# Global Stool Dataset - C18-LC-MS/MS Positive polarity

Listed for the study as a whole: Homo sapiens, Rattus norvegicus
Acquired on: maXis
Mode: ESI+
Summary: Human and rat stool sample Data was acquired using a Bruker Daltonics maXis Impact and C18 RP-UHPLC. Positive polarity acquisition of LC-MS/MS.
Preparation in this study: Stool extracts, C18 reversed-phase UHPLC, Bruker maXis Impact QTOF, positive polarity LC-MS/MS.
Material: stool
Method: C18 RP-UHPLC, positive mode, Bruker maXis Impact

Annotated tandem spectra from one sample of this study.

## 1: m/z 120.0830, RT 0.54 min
Vs, 50-100%: 103.054 [C8H7+ loss of NH3]
S, 20-50%: 120.080 [C8H10N+ (precursor)] / 118.066
M, 5-20%: 117.057 / 104.057 / 102.046 [C8H6+•] / 92.057 / 91.053 [C7H7+ loss of CH3N]
W, 0-5%: 106.062 / 103.896 / 98.952 / 94.074 / 93.063 / 72.013
Best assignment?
Composition C8H10N+; not identified further.

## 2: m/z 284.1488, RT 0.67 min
Vs, 50-100%: 266.138 [C14H20NO4+ loss of H2O] / 121.064 [C8H9O+] / 105.070 [C8H9+]
S, 20-50%: 248.128 [C14H18NO3+ loss of 2 H2O] / 134.096 [C9H12N+]
M, 5-20%: 267.140 / 206.114 / 164.107 [C10H14NO+] / 146.081 [C6H12NO3+] / 122.068 / 106.072 / 103.054 [C8H7+]
W, 0-5%: 200.104 / 93.069 [C7H9+]
Identity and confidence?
Likely formula C14H21NO5 ([M+H]+, ion C14H22NO5+).
Possible structures for C14H21NO5 [M+H]+ (probability): OCC1C(O)C(O)C(O)CN1CC(O)c1ccccc1, p=13% | 3,4,5,6-tetrahydroxy-2-(2-phenylethylamino)hexanal, O=CC(NCCc1ccccc1)C(O)C(O)C(O)CO, p=10% | other, p=77%

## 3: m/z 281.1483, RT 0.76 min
Vs, 50-100%: 266.137 / 136.075 [C8H10NO+] / 105.070 [C8H9+]
S, 20-50%: 248.130 / 134.095 [C9H12N+]
M, 5-20%: 206.116 [C12H16NO2+ loss of C2H5NO2] / 164.105 / 162.087 / 149.022 [C8H5O3+] / 137.078 / 120.082 / 120.048 / 119.050 / 91.055 [C7H7+]
What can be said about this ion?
Likely formula C14H20N2O4 ([M+H]+, ion C14H21N2O4+). Likely class: Carboxylic acids and derivatives.

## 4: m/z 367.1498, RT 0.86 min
Vs, 50-100%: 188.070 [C11H10NO2+] / 146.060 [C9H8NO+] / 144.081 [C10H10N+]
S, 20-50%: 332.110 / 303.134 [C16H19N2O4+ loss of CH2O2 + H2O] / 258.111 [C15H16NO3+] / 229.096 [C13H13N2O2+] / 172.063 [C10H8N2O+•] / 156.082 / 132.081 [C9H10N+] / 130.065 [C9H8N+] / 120.081 / 110.072
M, 5-20%: 143.074
Annotation?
[M+H]+ of C17H22N2O7. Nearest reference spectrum 1-beta-D-Glucopyranosyl-L-tryptophan, C1(O)C(O)C(O)C(CO)OC1n1cc(CC(N)C(=O)O)c2ccccc21; the fit is partial, so an isomer is as likely. Compound class: Nucleoside and nucleotide analogues.

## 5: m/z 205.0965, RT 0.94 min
Vs, 50-100%: 146.059 [C9H8NO+ loss of C2H5NO] / 143.073 [C10H9N+•] / 118.065 [C8H8N+ (*c1c[nH]c2ccccc12)]
S, 20-50%: 170.059 [C11H8NO+ loss of H2O + NH3] / 144.080 [C10H10N+ loss of CH3NO2] / 142.065 [C10H8N+ loss of CH5NO2] / 132.080 [C9H10N+ (*Cc1c[nH]c2ccccc12)] / 117.058 [C8H7N+•] / 115.054 [C9H7+ loss of C2H6N2O2]
M, 5-20%: 188.070 [C11H10NO2+ loss of NH3] / 159.091 [C10H11N2+ tryptophan immonium] / 147.063 / 130.065 [C9H8N+ indolylmethyl (quinolinium)] / 119.068
Which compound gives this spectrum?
C11H12N2O2, seen as [M+H]+. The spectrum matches Tryptophan, NC(Cc1c[nH]c2ccccc12)C(=O)O (MSI level 2). No standard was run, so an isomer is possible. Compound class: Indoles and derivatives.

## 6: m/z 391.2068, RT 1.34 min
Vs, 50-100%: 230.138 [C11H20NO4+]
S, 20-50%: 355.184 [C17H27N2O6+ loss of 2 H2O] / 309.180 [C16H25N2O4+ loss of CH6O4] / 307.163 [C16H23N2O4+ loss of CH8O4] / 216.124 / 164.108 / 150.091 [C9H12NO+]
M, 5-20%: 231.139 / 212.127 [C11H18NO3+] / 195.075 [C9H11N2O3+] / 182.117 [C10H16NO2+] / 180.101 [C10H14NO2+] / 167.079 / 144.082
What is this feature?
Likely formula C17H30N2O8 ([M+H]+, ion C17H31N2O8+). Likely class: Carboxylic acids and derivatives.
Possible structures for C17H30N2O8 [M+H]+ (probability): CC(C)CC(NCC(=O)C(O)C(O)C(O)CO)C(=O)N1CCCC1C(=O)O (in silico), p=12% | CCC(C)C(NCC(=O)C(O)C(O)C(O)CO)C(=O)N1CCCC1C(=O)O (in silico), p=4% | other, p=84%

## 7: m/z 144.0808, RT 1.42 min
Vs, 50-100%: 144.080 [C10H10N+ (precursor)] / 117.058 / 115.054 [C9H7+ loss of CH3N]
S, 20-50%: 142.065 / 127.054 [C10H7+ loss of NH3]
M, 5-20%: 141.056 / 129.057 / 128.050 [C9H6N+ loss of CH4] / 126.047 / 118.063 / 116.057 / 102.045 / 91.054 [C7H7+ loss of C3H3N] / 89.038 [C7H5+ loss of C3H5N]
Annotation?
Composition C10H10N+; not identified further. Likely class: Indoles and derivatives.

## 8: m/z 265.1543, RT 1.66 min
Vs, 50-100%: 120.080 [C8H10N+]
S, 20-50%: 103.054 [C8H7+]
M, 5-20%: 255.199 / 250.143 / 202.086 [C12H12NO2+ loss of C2H9NO] / 199.124 / 178.088 / 177.977 / 137.135 / 136.073 / 130.055 / 121.084 / 119.074
W, 0-5%: 251.047
Annotation?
Likely formula C14H20N2O3 ([M+H]+, ion C14H21N2O3+). Likely class: Carboxylic acids and derivatives.

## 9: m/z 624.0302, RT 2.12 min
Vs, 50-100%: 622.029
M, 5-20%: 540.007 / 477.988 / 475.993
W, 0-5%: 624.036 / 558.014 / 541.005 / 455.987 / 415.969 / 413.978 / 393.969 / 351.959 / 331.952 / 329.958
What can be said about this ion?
Unassigned.

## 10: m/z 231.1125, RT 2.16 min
Vs, 50-100%: 158.096 [C11H12N+ loss of C2H3NO2] / 143.073 [C10H9N+•]
S, 20-50%: 168.081 [C12H10N+ loss of CH5NO2]
M, 5-20%: 169.083 / 167.073 [C12H9N+•] / 159.100 / 157.088 / 156.080 [C11H10N+ loss of C2H5NO2] / 154.064 [C11H8N+ loss of C2H7NO2] / 146.059 [C9H8NO+ loss of C4H7NO] / 144.078 / 130.064 [C9H8N+] / 118.065 [C8H8N+] / 115.054
Best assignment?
[M+H]+ of C13H14N2O2. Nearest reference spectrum Tetrahydroharman-3-carboxylic acid, c1ccc2[nH]c3c(c2c1)CC(C(=O)O)NC3C; the fit is partial, so an isomer is as likely. Belongs to Alkaloids and derivatives / Harmala alkaloids.

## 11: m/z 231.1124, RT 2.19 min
Vs, 50-100%: 158.096 [C11H12N+ loss of C2H3NO2] / 143.073 [C10H9N+•]
S, 20-50%: 168.080 [C12H10N+ loss of CH5NO2] / 130.065 [C9H8N+ indolylmethyl (quinolinium)]
M, 5-20%: 188.068 / 167.072 / 159.099 / 157.087 [C11H11N+•] / 156.080 [C11H10N+ loss of C2H5NO2] / 155.069 / 154.064 [C11H8N+ loss of C2H7NO2] / 146.060 [C9H8NO+ loss of C4H7NO] / 144.079 / 117.055
Annotation?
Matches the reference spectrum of Tetrahydroharman-3-carboxylic acid. Formula C13H14N2O2, ion [M+H]+, structure CC1NC(C(=O)O)Cc2c1[nH]c1ccccc21. (Alkaloids and derivatives / Harmala alkaloids)

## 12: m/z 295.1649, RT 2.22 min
Vs, 50-100%: 136.075 [C8H10NO+]
S, 20-50%: 119.048
M, 5-20%: 251.091 / 248.042 / 189.043 / 177.061 / 159.093 / 137.083 [C8H11NO+•] / 133.082 / 120.053 / 110.079 / 95.060 [C5H7N2+] / 91.053 [C7H7+]
W, 0-5%: 185.028
Best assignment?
Likely formula C15H22N2O4 ([M+H]+, ion C15H23N2O4+). Likely class: Carboxylic acids and derivatives.

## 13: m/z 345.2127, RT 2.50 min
Vs, 50-100%: 201.124 [C9H17N2O3+] / 200.140 [C9H18N3O2+] / 186.120 / 155.117 [C8H15N2O+] / 141.103 [C7H13N2O+]
S, 20-50%: 265.154 [C14H21N2O3+ loss of CH8N2O2] / 187.109 [C11H13N3+•] / 183.112 [C9H15N2O2+] / 169.097 [C8H13N2O2+] / 156.101 [C8H14NO2+] / 152.067 / 147.110 / 138.088 [C3H12N3O3+] / 127.089
Identity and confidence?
Likely formula C15H28N4O5 ([M+H]+, ion C15H29N4O5+).

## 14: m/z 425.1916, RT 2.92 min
Vs, 50-100%: 341.149 [C19H21N2O4+ loss of CH8O4] / 264.123 [C14H18NO4+]
S, 20-50%: 389.170 [C20H25N2O6+ loss of 2 H2O] / 132.081 [C9H10N+] / 120.081 [C8H10N+]
M, 5-20%: 390.171 / 265.125 / 263.138 [C14H19N2O3+] / 247.116 [C11H19O6+] / 246.114 [C17H14N2+•] / 213.123 [C10H17N2O3+] / 198.092 [C13H12NO+] / 144.080 [C10H10N+] / 116.070 [C5H10NO2+]
What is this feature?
Likely formula C20H28N2O8 ([M+H]+, ion C20H29N2O8+). Likely class: Carboxylic acids and derivatives.
Possible structures for C20H28N2O8 [M+H]+ (probability): O=C(CNC(Cc1ccccc1)C(=O)N1CCCC1C(=O)O)C(O)C(O)C(O)CO (in silico), p=19% | O=C(O)C1CCCN1C(=O)C(Cc1ccccc1)NCC1(O)OC(CO)C(O)C1O (in silico), p=4% | other, p=77%

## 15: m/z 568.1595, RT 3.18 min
Vs, 50-100%: 551.132 [C24H27N2O11S+ loss of NH3] / 471.176 [C24H27N2O8+ loss of H3NO3S]
S, 20-50%: 552.134 / 472.179 / 426.120 / 154.050 [C7H8NO3+]
M, 5-20%: 553.132 / 506.075 / 473.179 / 453.164 / 382.127 / 367.104 / 330.136 [C15H24NO5S+] / 318.131
Annotation?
Composition C24H30N3O11S+; not identified further.

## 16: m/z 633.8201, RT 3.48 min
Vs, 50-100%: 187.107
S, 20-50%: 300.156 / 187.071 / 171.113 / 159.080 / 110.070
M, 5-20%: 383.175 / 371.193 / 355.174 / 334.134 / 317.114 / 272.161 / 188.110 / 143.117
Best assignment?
Unknown.

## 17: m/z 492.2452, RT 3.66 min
Vs, 50-100%: 205.098 [C11H13N2O2+] / 188.069 / 159.112 [C7H15N2O2+]
S, 20-50%: 306.144 [C15H20N3O4+] / 187.107 [C8H15N2O3+]
M, 5-20%: 288.144 / 245.093 [C13H13N2O3+] / 215.138 [C10H19N2O3+] / 189.074 / 160.116 / 159.090 / 136.074 / 132.080 [C9H10N+] / 120.081 [C8H10N+]
Annotation?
Likely formula C23H33N5O7 ([M+H]+, ion C23H34N5O7+).
Possible structures for C23H33N5O7 [M+H]+ (probability): CC(C)C(NC(=O)C(N)CO)C(=O)NC(C(=O)NC(Cc1c[nH]c2ccccc12)C(=O)O)C(C)O (in silico), p=21% | other, p=79%

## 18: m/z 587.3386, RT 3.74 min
Vs, 50-100%: 357.175 [C15H25N4O6+] / 339.164 / 211.109 [C13H13N3+•] / 201.122 [C9H17N2O3+] / 183.112 [C9H15N2O2+]
S, 20-50%: 359.225 [C11H31N6O7+] / 341.217 / 340.168 / 229.116 / 228.132 [C8H16N6O2+•] / 214.155 [C10H20N3O2+] / 197.128 [C10H17N2O2+] / 196.142 [C8H16N6+•] / 101.071 [C4H9N2O+]
Which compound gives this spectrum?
Likely formula C26H46N6O9 ([M+H]+, ion C26H47N6O9+). Likely class: Carboxylic acids and derivatives.

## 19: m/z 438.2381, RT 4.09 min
Vs, 50-100%: 204.101 [C12H14NO2+] / 147.044 [C9H7O2+]
S, 20-50%: 292.201 [C16H26N3O2+] / 275.175 [C16H23N2O2+]
M, 5-20%: 438.236 [C25H32N3O4+ (precursor)] / 293.204 / 276.177 / 221.129 [C12H17N2O2+] / 205.104 / 203.117 [C12H15N2O+] / 148.048 / 119.049 [C8H7O+]
W, 0-5%: 274.191 [C16H24N3O+] / 218.115
Best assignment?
Level 3: C25H31N3O4 | [M+H]+ | Dicoumaroyl Spermidine or isomer | O=C(C=Cc1ccc(O)cc1)NCCCCNCCCNC(=O)C=Cc1ccc(O)cc1. (Benzenoids / Benzene and substituted derivatives)

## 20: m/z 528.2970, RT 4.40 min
Vs, 50-100%: 510.288 [C27H44NO6S+ loss of H2O] / 412.320 [C24H46NO2S+]
S, 20-50%: 511.288 / 430.332 [C27H44NO3+ loss of H2O4S] / 413.323
M, 5-20%: 512.294 / 432.340 / 431.335 / 156.102 [C8H14NO2+] / 129.101 / 128.070 [C6H10NO2+]
W, 0-5%: 156.075 / 120.080 [C8H10N+] / 110.070
Identity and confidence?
Likely formula C27H45NO7S ([M+H]+, ion C27H46NO7S+). Likely class: Steroids and steroid derivatives.

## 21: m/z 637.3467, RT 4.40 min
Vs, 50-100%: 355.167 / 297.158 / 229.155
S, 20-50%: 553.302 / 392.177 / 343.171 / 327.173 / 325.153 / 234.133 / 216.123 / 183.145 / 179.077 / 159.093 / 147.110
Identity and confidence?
No annotation.

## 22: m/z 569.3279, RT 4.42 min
Vs, 50-100%: 339.166 [C15H23N4O5+]
S, 20-50%: 228.133 [C10H18N3O3+] / 211.108 [C10H15N2O3+] / 183.112 [C9H15N2O2+] / 101.071 [C4H9N2O+]
M, 5-20%: 452.251 [C21H34N5O6+] / 373.109 [C12H17N6O8+] / 340.167 / 311.168 / 231.171 [C11H23N2O3+] / 214.156 / 197.128 [C10H17N2O2+] / 180.103 / 129.102 [C6H13N2O+]
Best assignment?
Likely formula C26H44N6O8 ([M+H]+, ion C26H45N6O8+).
Possible structures for C26H44N6O8 [M+H]+ (probability): CCC(C)C(NC(=O)C(CCC(N)=O)NC(=O)C(NC(=O)C1CCC(=O)N1)C(C)C)C(=O)NC(C(=O)O)C(C)C (in silico), p=8% | CC(C)CC(NC(=O)C(CCC(N)=O)NC(=O)C(NC(=O)C1CCC(=O)N1)C(C)C)C(=O)NC(C(=O)O)C(C)C (in silico), p=4% | other, p=88%

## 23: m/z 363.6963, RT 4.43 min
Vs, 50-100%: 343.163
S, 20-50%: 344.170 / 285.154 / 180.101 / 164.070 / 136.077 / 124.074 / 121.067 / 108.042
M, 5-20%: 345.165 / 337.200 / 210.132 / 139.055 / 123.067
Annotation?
Unknown.

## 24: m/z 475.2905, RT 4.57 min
Vs, 50-100%: 229.154 [C11H21N2O3+]
S, 20-50%: 120.081 [C8H10N+]
M, 5-20%: 230.159 / 219.148 [C13H19N2O+] / 183.148 [C10H19N2O+]
W, 0-5%: 376.220 / 343.168 / 334.132 / 307.124 / 247.140 / 220.151 / 136.079 / 129.103 [C6H13N2O+] / 121.082
What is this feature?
Likely formula C25H38N4O5 ([M+H]+, ion C25H39N4O5+).
Possible structures for C25H38N4O5 [M+H]+ (probability): CCC(C)C(NC(=O)C1CCCN1C(=O)C(Cc1ccccc1)NC(=O)C(N)C(C)C)C(=O)O (in silico), p=12% | CC(C)CC(NC(=O)C1CCCN1C(=O)C(Cc1ccccc1)NC(=O)C(N)C(C)C)C(=O)O (in silico), p=5% | other, p=83%

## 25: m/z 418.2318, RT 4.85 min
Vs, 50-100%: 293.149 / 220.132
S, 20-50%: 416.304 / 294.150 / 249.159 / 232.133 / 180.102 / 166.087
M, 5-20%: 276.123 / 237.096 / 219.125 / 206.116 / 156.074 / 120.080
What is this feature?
No annotation.

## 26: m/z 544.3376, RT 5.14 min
Vs, 50-100%: 544.337 [C30H46N3O6+ (precursor)] / 156.076 [C6H10N3O2+]
S, 20-50%: 526.327 [C30H44N3O5+ loss of H2O] / 110.071 [C5H8N3+]
M, 5-20%: 527.328 / 480.320 [C29H42N3O3+ loss of CH2O2 + H2O] / 301.154 [C17H21N2O3+] / 180.101 [C10H14NO2+] / 166.087 [C9H12NO2+] / 157.077
W, 0-5%: 481.326 / 335.241 / 227.141 / 167.094
What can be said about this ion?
Likely formula C30H45N3O6 ([M+H]+, ion C30H46N3O6+). Likely class: Steroids and steroid derivatives.
Possible structures for C30H45N3O6 [M+H]+ (probability): CC(CCC(=O)NC(Cc1cnc[nH]1)C(=O)O)C1CCC2C3C(O)C(=O)C4CC(O)CCC4(C)C3CCC12C (in silico), p=11% | CC(CCC(=O)NC(Cc1cnc[nH]1)C(=O)O)C1CCC2C3C(=O)CC4CC(O)CCC4(C)C3CC(O)C12C (in silico), p=3% | other, p=86%

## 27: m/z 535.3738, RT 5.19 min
Vs, 50-100%: 535.373 [C30H51N2O6+ (precursor)] / 517.362 [C30H49N2O5+ loss of H2O]
S, 20-50%: 518.365 / 147.113 [C6H15N2O2+] / 129.102 [C6H13N2O+]
M, 5-20%: 519.372 / 500.353 / 499.351 [C30H47N2O4+ loss of 2 H2O] / 353.247 / 336.241 / 335.237 / 317.227 / 130.085 [C6H12NO2+] / 120.079
Identity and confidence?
Likely formula C30H50N2O6 ([M+H]+, ion C30H51N2O6+). Likely class: Steroids and steroid derivatives.
Possible structures for C30H50N2O6 [M+H]+ (probability): CC(CCC(=O)NC(CCCCN)C(=O)O)C1CCC2C3C(=O)CC4CC(O)CCC4(C)C3CC(O)C12C (in silico), p=18% | other, p=82%

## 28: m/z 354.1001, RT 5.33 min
Vs, 50-100%: 274.144 [C16H20NO3+ loss of SO3] / 189.054 [C11H9O3+]
M, 5-20%: 275.147 / 188.048 / 171.044 [C11H7O2+] / 161.061 / 152.105 / 151.099 [C9H13NO+•] / 147.043 [C9H7O2+] / 143.051 / 137.082 / 133.063 / 115.055 [C9H7+] / 112.075 [C6H10NO+]
Annotation?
Likely formula C16H19NO6S ([M+H]+, ion C16H20NO6S+).
Possible structures for C16H19NO6S [M+H]+ (probability): O=C(C=CC=Cc1ccc(O)c(OS(=O)(=O)O)c1)N1CCCCC1 (in silico), p=8% | O=C(C=CC=Cc1ccc(OS(=O)(=O)O)c(O)c1)N1CCCCC1 (in silico), p=7% | other, p=85%

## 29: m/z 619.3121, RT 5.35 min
Vs, 50-100%: 373.176 [C20H25N2O5+]
S, 20-50%: 540.006 / 477.990 / 465.224 [C28H33O6+] / 464.216 [C26H30N3O5+] / 374.179
M, 5-20%: 558.012 / 495.234 [C29H35O7+] / 494.229 / 466.230 / 415.973 / 393.971 / 372.167 / 351.959
What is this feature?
Likely formula C34H42N4O7 ([M+H]+, ion C34H43N4O7+). Likely class: Tetrapyrroles and derivatives.

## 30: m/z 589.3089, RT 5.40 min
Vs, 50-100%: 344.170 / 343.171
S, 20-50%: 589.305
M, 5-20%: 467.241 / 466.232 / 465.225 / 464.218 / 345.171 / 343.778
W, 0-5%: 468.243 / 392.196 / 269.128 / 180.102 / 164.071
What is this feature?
No annotation.

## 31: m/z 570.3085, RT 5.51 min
Vs, 50-100%: 570.307 [C29H48NO8S+ (precursor)] / 510.288 [C27H44NO6S+ loss of C2H4O2] / 412.320 [C27H42NO2+] / 255.209 [C19H27+]
S, 20-50%: 511.294 / 472.346 / 463.246 / 430.331 [C27H44NO3+] / 413.322 / 394.306 [C24H42O4+•] / 354.182 / 353.175 [C19H29O4S+] / 273.222 / 161.133 [C12H17+]
What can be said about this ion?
Likely formula C29H47NO8S ([M+H]+, ion C29H48NO8S+). Likely class: Steroids and steroid derivatives.

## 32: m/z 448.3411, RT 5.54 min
Vs, 50-100%: 430.332 [C27H44NO3+ loss of H2O]
S, 20-50%: 431.333 / 128.071 [C6H10NO2+]
M, 5-20%: 432.339 / 404.285 / 274.225 / 273.223 [C19H29O+] / 255.212 [C19H27+] / 166.082 / 161.133 [C12H17+] / 156.075 / 110.071
W, 0-5%: 448.340 [C27H46NO4+ (precursor)] / 203.075
Best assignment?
Composition C27H46NO4+; not identified further. Likely class: Steroids and steroid derivatives.

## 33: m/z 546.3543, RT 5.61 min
Vs, 50-100%: 546.355 [C30H48N3O6+ (precursor)] / 156.076 [C6H10N3O2+ (*NC(Cc1c[nH]cn1)C(=O)O)]
S, 20-50%: 528.342 [C30H46N3O5+ loss of H2O] / 510.332 [C30H44N3O4+ loss of 2 H2O] / 492.321 [C30H42N3O3+ loss of 3 H2O] / 110.071 [C5H8N3+ histidine immonium]
M, 5-20%: 529.343 / 511.337 / 493.325 / 446.315 [C29H40N3O+] / 337.251 [C24H33O+] / 157.079
W, 0-5%: 338.256 / 319.242 [C24H31+]
What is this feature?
His-CA, C30H47N3O6, [M+H]+, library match (level 2). SMILES C1C(O)CCC2(C)C1CC(O)C1C2CC(O)C2(C)C(C(C)CCC(=O)NC(Cc3c[nH]cn3)C(=O)O)CCC12
